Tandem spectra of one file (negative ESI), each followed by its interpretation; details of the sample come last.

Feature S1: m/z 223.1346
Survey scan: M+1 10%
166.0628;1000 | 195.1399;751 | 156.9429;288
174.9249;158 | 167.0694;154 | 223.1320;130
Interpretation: C13H19O3-; most likely C13H20O3 as [M-H]-. No structure assigned. Estimated probability 0.97. Observed at 6.5 min.
Fragment ions: 166.0628 C9H10O3-•; 195.1399 C12H19O2-; 223.1320 C13H19O3- (precursor)

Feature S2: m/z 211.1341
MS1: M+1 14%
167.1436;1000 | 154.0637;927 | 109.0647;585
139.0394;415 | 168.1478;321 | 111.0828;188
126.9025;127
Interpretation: C12H19O3-; most likely C12H20O3 as [M-H]-. No structure assigned. Estimated probability 0.98. Observed at 6.8 min.
Fragment ions: 139.0394 C7H7O3-; 154.0637 C8H10O3-•; 167.1436 C11H19O-
Ranked candidates for C12H20O3 [M-H]-: 2-tert-butyl-5,5-dimethyl-4-oxohex-2-enoic acid, CC(C)(C)C(=O)C=C(C(=O)O)C(C)(C)C 6%; 3,3-bis(2-methylpropyl)oxolane-2,5-dione, CC(C)CC1(CC(C)C)CC(=O)OC1=O 6%; 3,5-ditert-butyl-5-hydroxyfuran-2-one, CC(C)(C)C1=CC(O)(C(C)(C)C)OC1=O 6%; 3,4-ditert-butyloxolane-2,5-dione, CC(C)(C)C1C(=O)OC(=O)C1C(C)(C)C 3%; other 79%

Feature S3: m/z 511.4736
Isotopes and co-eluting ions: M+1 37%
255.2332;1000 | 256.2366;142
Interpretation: The ion is C32H63O4-. Estimated probability 0.99. Observed at 9.0 min.
Fragment ions: 255.2332 C16H31O2-

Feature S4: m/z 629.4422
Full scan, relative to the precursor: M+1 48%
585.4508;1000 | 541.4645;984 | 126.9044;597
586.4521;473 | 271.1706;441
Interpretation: The ion is C38H61O7-. Estimated probability 0.91. Observed at 9.7 min.
Fragment ions: 271.1706 C18H23O2-; 541.4645 C36H61O3-; 585.4508 C37H61O5-
Ranked candidates for C38H62O7 [M-H]-: CCCCCCCCCCCCC1=CC(C(=O)O)C2C(=O)C(C(=O)OC)=C(CCCCCCCCCCCC)C2C1C(=O)OC 37%; other 63%

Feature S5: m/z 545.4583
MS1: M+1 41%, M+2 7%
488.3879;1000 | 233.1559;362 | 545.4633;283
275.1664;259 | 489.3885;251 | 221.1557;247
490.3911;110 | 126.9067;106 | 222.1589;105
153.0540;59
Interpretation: C35H61O4-; most likely C35H62O4 as [M-H]-. No structure assigned. Likely class: Fatty Acyls. Estimated probability 0.99. Observed at 10.2 min.
Fragment ions: 221.1557 C14H21O2-; 275.1664 C17H23O3-; 488.3879 C31H52O4-•; 545.4633 C35H61O4- (precursor)
Ranked candidates for C35H62O4 [M-H]-: CCCCCCCCCCCCCCCCCCOC(=O)CCc1cc(C(C)(C)C)c(O)c(C(C)(C)C)c1O (in silico) 14%; CCCCCCCCCCCCCCCCCCOC(=O)CCc1c(O)cc(C(C)(C)C)c(O)c1C(C)(C)C 10%; CCCCCCCCCCCCCCCCCCOC(=O)C(C)c1c(O)cc(C(C)(C)C)c(O)c1C(C)(C)C 4%; other 72%

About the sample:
Organism or sample type: Asparagopsis taxiformis
Mass spectrometer: Bruker timsTOF
Material: gametophyte thalli
Sampling year: 2022
Time: Fall
This injection: sample source: sample; chromatography: Reversed phase; Phenomenex Kinetex C18 (50 x 2.1mm,1.7um)
Project: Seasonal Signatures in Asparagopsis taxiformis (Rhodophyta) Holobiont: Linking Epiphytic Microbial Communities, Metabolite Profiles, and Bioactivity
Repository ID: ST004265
